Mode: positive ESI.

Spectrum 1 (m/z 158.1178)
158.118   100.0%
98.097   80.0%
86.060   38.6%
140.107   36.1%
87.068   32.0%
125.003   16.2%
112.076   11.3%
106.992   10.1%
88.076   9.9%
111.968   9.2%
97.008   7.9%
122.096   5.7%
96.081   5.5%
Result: Ion C8H16NO2+, likely [M+H]+ of C8H15NO2; structure open. Eluted at 216 s.
Fragment ions: 86.060 C4H8NO+ (loss of C4H8O); 88.076 C4H10NO+ (loss of C4H6O); 96.081 C6H10N+ (loss of C2H6O2); 98.097 C6H12N+ (loss of C2H4O2); 112.076 C6H10NO+ (loss of C2H6O); 122.096 C8H12N+ (loss of 2 H2O); 140.107 C8H14NO+ (loss of H2O); 158.118 precursor

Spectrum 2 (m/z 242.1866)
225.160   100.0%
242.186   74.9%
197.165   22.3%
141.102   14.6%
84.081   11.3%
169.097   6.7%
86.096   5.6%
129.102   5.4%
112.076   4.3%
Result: Ion C12H24N3O2+, likely [M+H]+ of C12H23N3O2; structure open. Eluted at 216 s.
Fragment ions: 84.081 C5H10N+ (loss of C7H14N2O2); 86.096 C5H12N+ (loss of C7H12N2O2); 112.076 C6H10NO+ (loss of C6H14N2O); 129.102 C6H13N2O+ (loss of C6H11NO); 141.102 C7H13N2O+ (loss of C5H11NO); 169.097 C8H13N2O2+ (loss of C4H11N); 197.165 C11H21N2O+ (loss of CH3NO); 225.160 C12H21N2O2+ (loss of NH3); 242.186 precursor
Possible structures for C12H23N3O2 [M+H]+ (probability): 3-(4-aminobutyl)-6-(2-methylpropyl)piperazine-2,5-dione, CC(C)CC1NC(=O)C(CCCCN)NC1=O, p=0.40; 3-(4-aminobutyl)-6-[(2S)-butan-2-yl]piperazine-2,5-dione, CCC(C)C1NC(=O)C(CCCCN)NC1=O (in silico), p=0.10; none of these, p=0.50

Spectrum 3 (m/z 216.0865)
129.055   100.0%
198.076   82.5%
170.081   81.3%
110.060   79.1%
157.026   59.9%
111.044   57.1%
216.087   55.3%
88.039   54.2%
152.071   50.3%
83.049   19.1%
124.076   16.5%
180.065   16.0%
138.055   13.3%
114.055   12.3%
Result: Ion C9H14NO5+, likely [M+H]+ of C9H13NO5; structure open. Eluted at 216 s.
Fragment ions: 83.049 C5H7O+ (loss of C4H7NO4); 88.039 C3H6NO2+ (loss of C6H8O3); 110.060 C6H8NO+ (loss of C3H6O4); 111.044 C6H7O2+ (loss of C3H7NO3); 114.055 C5H8NO2+ (loss of C4H6O3); 124.076 C7H10NO+ (loss of C2H4O4); 129.055 C6H9O3+ (loss of C3H5NO2); 138.055 C7H8NO2+ (loss of C2H6O3); 152.071 C8H10NO2+ (loss of CH2O2 + H2O); 170.081 C8H12NO3+ (loss of CH2O2); 180.065 C9H10NO3+ (loss of 2 H2O); 198.076 C9H12NO4+ (loss of H2O); 216.087 precursor

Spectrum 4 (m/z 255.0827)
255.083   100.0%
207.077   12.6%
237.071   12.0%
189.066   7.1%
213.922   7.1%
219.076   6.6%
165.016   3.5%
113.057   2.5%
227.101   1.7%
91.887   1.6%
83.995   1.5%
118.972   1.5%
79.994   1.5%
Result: No confident match or formula. Eluted at 218 s.

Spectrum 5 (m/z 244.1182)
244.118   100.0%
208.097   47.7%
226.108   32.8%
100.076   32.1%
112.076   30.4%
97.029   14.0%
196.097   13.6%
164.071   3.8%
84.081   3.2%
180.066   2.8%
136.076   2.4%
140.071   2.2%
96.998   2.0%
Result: The ion is C11H18NO5+. Likely class: Organooxygen compounds. Eluted at 220 s.
Fragment ions: 84.081 C5H10N+ (loss of C6H8O5); 97.029 C5H5O2+ (loss of C6H13NO3); 100.076 C5H10NO+ (loss of C6H8O4); 112.076 C6H10NO+ (loss of C5H8O4); 136.076 C8H10NO+ (loss of C3H8O4); 140.071 C7H10NO2+ (loss of C4H8O3); 164.071 C9H10NO2+ (loss of C2H8O3); 180.066 C9H10NO3+ (loss of C2H8O2); 196.097 C10H14NO3+ (loss of CH4O2); 208.097 C11H14NO3+ (loss of 2 H2O); 226.108 C11H16NO4+ (loss of H2O); 244.118 precursor
Possible structures for C11H19NO6 [M+H-H2O]+ (probability): O=C1CCCCN1CC1(O)OC(CO)C(O)C1O (in silico), p=0.09; O=C1CCCCN1CC1(O)OCC(O)C(O)C1O (in silico), p=0.04; none of these, p=0.87

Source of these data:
Sample origin: Fusarium culmorum
Mass spectrometer: Q-Exactive
Preparation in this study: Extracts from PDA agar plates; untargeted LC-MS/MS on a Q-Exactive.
Sample metadata: treatment: monoculture; medium: PDA agar
Dataset: Fusarium - Serratia Interaction
MassIVE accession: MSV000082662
